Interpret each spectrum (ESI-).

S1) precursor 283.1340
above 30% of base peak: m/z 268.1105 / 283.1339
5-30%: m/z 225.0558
The ion is C18H19O3-. CE 27.5.
Annotated peaks: 283.1339: precursor | 268.1105: C17H16O3-• | 225.0558: C14H9O3-

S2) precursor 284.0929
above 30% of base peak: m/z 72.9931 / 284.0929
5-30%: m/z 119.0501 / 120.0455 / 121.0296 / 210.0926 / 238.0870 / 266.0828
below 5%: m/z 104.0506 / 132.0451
The ion is C16H14NO4-. Likely class: Benzene and substituted derivatives. CE 27.5.
Annotated peaks: 284.0929: precursor | 266.0828: C16H12NO3- | 238.0870: C15H12NO2- | 210.0926: C14H12NO- | 132.0451: C8H6NO- | 121.0296: C7H5O2- | 120.0455: C7H6NO- | 119.0501: C8H7O- | 72.9931: C2HO3-

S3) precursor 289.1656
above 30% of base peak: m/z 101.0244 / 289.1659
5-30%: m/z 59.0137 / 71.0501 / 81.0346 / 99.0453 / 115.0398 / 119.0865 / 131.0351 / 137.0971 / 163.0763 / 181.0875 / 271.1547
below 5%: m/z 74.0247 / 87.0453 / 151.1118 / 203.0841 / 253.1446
C14H25O6-; most likely C14H26O6 as [M-H]-. No structure assigned. CE 27.5.
Annotated peaks: 289.1659: precursor | 271.1547: C14H23O5- | 253.1446: C14H21O4- | 137.0971: C9H13O- | 131.0351: C5H7O4- | 119.0865: C9H11- | 115.0398: C5H7O3- | 101.0244: C4H5O3- | 99.0453: C5H7O2- | 87.0453: C4H7O2- | 81.0346: C5H5O- | 71.0501: C4H7O- | 59.0137: C2H3O2-

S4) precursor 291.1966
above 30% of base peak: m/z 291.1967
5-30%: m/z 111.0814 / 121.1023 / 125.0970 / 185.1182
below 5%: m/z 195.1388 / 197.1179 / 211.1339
The ion is C18H27O3-. Likely class: Fatty Acyls. CE 27.5.
Annotated peaks: 291.1967: precursor | 211.1339: C12H19O3- | 197.1179: C11H17O3- | 195.1388: C12H19O2- | 185.1182: C10H17O3- | 125.0970: C8H13O- | 121.1023: C9H13- | 111.0814: C7H11O-

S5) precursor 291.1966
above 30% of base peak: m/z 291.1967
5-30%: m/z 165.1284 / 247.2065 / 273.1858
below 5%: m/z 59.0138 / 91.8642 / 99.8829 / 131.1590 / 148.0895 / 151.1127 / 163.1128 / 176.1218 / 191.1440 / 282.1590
The ion is C18H27O3-. Likely class: Fatty Acyls. CE 27.5.
Annotated peaks: 291.1967: precursor | 273.1858: C18H25O2- | 247.2065: C17H27O- | 165.1284: C11H17O-

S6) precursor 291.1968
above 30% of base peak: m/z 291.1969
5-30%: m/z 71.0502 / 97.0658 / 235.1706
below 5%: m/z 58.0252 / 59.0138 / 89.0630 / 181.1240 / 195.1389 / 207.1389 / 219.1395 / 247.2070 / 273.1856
The ion is C18H27O3-. Likely class: Fatty Acyls. CE 27.5.
Annotated peaks: 291.1969: precursor | 273.1856: C18H25O2- | 247.2070: C17H27O- | 235.1706: C15H23O2- | 219.1395: C14H19O2- | 207.1389: C13H19O2- | 181.1240: C11H17O2- | 97.0658: C6H9O- | 71.0502: C4H7O- | 59.0138: C2H3O2-

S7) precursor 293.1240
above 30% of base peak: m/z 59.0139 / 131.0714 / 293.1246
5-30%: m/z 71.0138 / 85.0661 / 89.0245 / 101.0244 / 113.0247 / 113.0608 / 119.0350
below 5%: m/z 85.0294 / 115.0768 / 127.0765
C12H21O8-; most likely C12H22O8 as [M-H]-. No structure assigned. CE 27.5.
Annotated peaks: 293.1246: precursor | 131.0714: C6H11O3- | 127.0765: C7H11O2- | 119.0350: C4H7O4- | 113.0608: C6H9O2- | 113.0247: C5H5O3- | 101.0244: C4H5O3- | 89.0245: C3H5O3- | 85.0661: C5H9O- | 85.0294: C4H5O2- | 71.0138: C3H3O2- | 59.0139: C2H3O2-

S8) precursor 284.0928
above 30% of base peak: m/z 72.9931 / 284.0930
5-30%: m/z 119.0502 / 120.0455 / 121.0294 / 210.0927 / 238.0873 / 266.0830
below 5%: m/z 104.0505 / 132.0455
The ion is C16H14NO4-. Likely class: Benzene and substituted derivatives. CE 27.5.
Annotated peaks: 284.0930: precursor | 266.0830: C16H12NO3- | 238.0873: C15H12NO2- | 210.0927: C14H12NO- | 132.0455: C8H6NO- | 121.0294: C7H5O2- | 120.0455: C7H6NO- | 119.0502: C8H7O- | 72.9931: C2HO3-

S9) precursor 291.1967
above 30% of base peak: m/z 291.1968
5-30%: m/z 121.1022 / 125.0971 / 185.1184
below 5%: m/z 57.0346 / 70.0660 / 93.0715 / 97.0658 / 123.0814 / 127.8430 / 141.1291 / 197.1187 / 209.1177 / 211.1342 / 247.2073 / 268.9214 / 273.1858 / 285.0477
The ion is C18H27O3-. Likely class: Fatty Acyls. CE 27.5.
Annotated peaks: 291.1968: precursor | 273.1858: C18H25O2- | 247.2073: C17H27O- | 211.1342: C12H19O3- | 209.1177: C12H17O3- | 197.1187: C11H17O3- | 185.1184: C10H17O3- | 141.1291: C9H17O- | 125.0971: C8H13O- | 123.0814: C8H11O- | 121.1022: C9H13- | 97.0658: C6H9O- | 57.0346: C3H5O-

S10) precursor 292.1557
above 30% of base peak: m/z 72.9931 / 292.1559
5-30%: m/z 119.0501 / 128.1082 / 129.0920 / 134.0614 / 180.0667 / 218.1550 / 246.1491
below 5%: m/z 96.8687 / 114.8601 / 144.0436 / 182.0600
The ion is C16H22NO4-. CE 27.5.
Annotated peaks: 292.1559: precursor | 218.1550: C14H20NO- | 180.0667: C9H10NO3- | 134.0614: C8H8NO- | 129.0920: C7H13O2- | 128.1082: C7H14NO- | 119.0501: C8H7O- | 72.9931: C2HO3-

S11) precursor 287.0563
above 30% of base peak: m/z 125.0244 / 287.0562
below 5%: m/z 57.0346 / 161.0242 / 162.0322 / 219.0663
C15H11O6-; most likely C15H12O6 as [M-H]-. No structure assigned. CE 27.5.
Candidates for C15H12O6 [M-H]-, with the chance of each: steppogenin, O=C1CC(c2ccc(O)cc2O)Oc2cc(O)cc(O)c21 (23%) | O=C1CC(c2c(O)cccc2O)Oc2cc(O)cc(O)c21 (10%) | 2-hydroxynaringenin, O=C1CC(O)(c2ccc(O)cc2)Oc2cc(O)cc(O)c21 (4%) | not listed (63%)
Annotated peaks: 287.0562: precursor | 125.0244: C6H5O3-

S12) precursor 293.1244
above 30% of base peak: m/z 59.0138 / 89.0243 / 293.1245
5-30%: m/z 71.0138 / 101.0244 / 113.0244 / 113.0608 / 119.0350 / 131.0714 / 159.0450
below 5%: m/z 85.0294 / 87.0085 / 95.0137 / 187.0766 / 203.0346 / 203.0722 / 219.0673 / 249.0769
The ion is C12H21O8-. CE 27.5.
Annotated peaks: 293.1245: precursor | 159.0450: C10H7O2- | 131.0714: C6H11O3- | 119.0350: C4H7O4- | 113.0608: C6H9O2- | 113.0244: C5H5O3- | 101.0244: C4H5O3- | 89.0243: C3H5O3- | 87.0085: C3H3O3- | 85.0294: C4H5O2- | 71.0138: C3H3O2- | 59.0138: C2H3O2-

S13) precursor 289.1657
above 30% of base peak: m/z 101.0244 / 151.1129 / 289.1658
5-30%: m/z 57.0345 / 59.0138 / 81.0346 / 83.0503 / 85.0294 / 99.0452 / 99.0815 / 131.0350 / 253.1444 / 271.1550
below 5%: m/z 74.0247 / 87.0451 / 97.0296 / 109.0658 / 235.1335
C14H25O6-; most likely C14H26O6 as [M-H]-. No structure assigned. CE 27.5.
Annotated peaks: 289.1658: precursor | 271.1550: C14H23O5- | 253.1444: C14H21O4- | 235.1335: C14H19O3- | 151.1129: C10H15O- | 131.0350: C5H7O4- | 109.0658: C7H9O- | 101.0244: C4H5O3- | 99.0815: C6H11O- | 99.0452: C5H7O2- | 97.0296: C5H5O2- | 87.0451: C4H7O2- | 85.0294: C4H5O2- | 83.0503: C5H7O- | 81.0346: C5H5O- | 59.0138: C2H3O2- | 57.0345: C3H5O-

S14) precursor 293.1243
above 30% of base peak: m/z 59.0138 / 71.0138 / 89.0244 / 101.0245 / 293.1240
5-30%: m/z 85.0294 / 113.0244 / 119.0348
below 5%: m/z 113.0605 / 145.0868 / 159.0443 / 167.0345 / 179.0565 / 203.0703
The ion is C12H21O8-. Likely class: Fatty Acyls. CE 27.5.
Annotated peaks: 293.1240: precursor | 119.0348: C4H7O4- | 113.0244: C5H5O3- | 101.0245: C4H5O3- | 89.0244: C3H5O3- | 85.0294: C4H5O2- | 71.0138: C3H3O2- | 59.0138: C2H3O2-

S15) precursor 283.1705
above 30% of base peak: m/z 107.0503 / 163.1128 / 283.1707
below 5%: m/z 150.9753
Tentative composition C19H23O2-. Likely class: Benzene and substituted derivatives. CE 27.5.
Annotated peaks: 283.1707: precursor | 163.1128: C11H15O- | 107.0503: C7H7O-

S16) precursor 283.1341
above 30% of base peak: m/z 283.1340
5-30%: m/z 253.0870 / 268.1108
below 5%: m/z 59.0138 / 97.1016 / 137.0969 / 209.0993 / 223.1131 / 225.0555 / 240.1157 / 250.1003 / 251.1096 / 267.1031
The ion is C18H19O3-. CE 27.5.
Annotated peaks: 283.1340: precursor | 268.1108: C17H16O3-• | 267.1031: C17H15O3- | 253.0870: C16H13O3- | 250.1003: C17H14O2-• | 240.1157: C16H16O2-• | 225.0555: C14H9O3- | 223.1131: C16H15O- | 137.0969: C9H13O- | 97.1016: C7H13- | 59.0138: C2H3O2-

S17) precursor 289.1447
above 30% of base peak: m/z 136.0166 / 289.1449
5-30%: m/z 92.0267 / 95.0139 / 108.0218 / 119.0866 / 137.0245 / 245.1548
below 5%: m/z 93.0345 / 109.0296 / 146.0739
The ion is C17H21O4-. CE 27.5.
Annotated peaks: 289.1449: precursor | 245.1548: C16H21O2- | 137.0245: C7H5O3- | 136.0166: C7H4O3-• | 119.0866: C9H11- | 109.0296: C6H5O2- | 108.0218: C6H4O2-• | 95.0139: C5H3O2- | 92.0267: C6H4O-•

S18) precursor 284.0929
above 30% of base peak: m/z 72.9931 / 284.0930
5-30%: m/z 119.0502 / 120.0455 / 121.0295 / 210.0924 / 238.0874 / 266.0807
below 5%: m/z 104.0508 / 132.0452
The ion is C16H14NO4-. Likely class: Benzene and substituted derivatives. CE 27.5.
Annotated peaks: 284.0930: precursor | 238.0874: C15H12NO2- | 210.0924: C14H12NO- | 121.0295: C7H5O2- | 120.0455: C7H6NO- | 119.0502: C8H7O- | 72.9931: C2HO3-

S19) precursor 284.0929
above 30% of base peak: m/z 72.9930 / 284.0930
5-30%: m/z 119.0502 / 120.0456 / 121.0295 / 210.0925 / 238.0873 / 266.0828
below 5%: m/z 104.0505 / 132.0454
The ion is C16H14NO4-. Likely class: Benzene and substituted derivatives. CE 27.5.
Annotated peaks: 284.0930: precursor | 266.0828: C16H12NO3- | 238.0873: C15H12NO2- | 210.0925: C14H12NO- | 132.0454: C8H6NO- | 121.0295: C7H5O2- | 120.0456: C7H6NO- | 119.0502: C8H7O- | 72.9930: C2HO3-

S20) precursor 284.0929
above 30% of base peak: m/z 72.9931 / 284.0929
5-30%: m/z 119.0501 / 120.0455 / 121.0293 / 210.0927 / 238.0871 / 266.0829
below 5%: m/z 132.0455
The ion is C16H14NO4-. Likely class: Benzene and substituted derivatives. CE 27.5.
Annotated peaks: 284.0929: precursor | 266.0829: C16H12NO3- | 238.0871: C15H12NO2- | 210.0927: C14H12NO- | 121.0293: C7H5O2- | 120.0455: C7H6NO- | 119.0501: C8H7O- | 72.9931: C2HO3-

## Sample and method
Species named by the depositors: Taxus wallichiana var. chinensis
Mass spectrometer: Q Exactive
Title: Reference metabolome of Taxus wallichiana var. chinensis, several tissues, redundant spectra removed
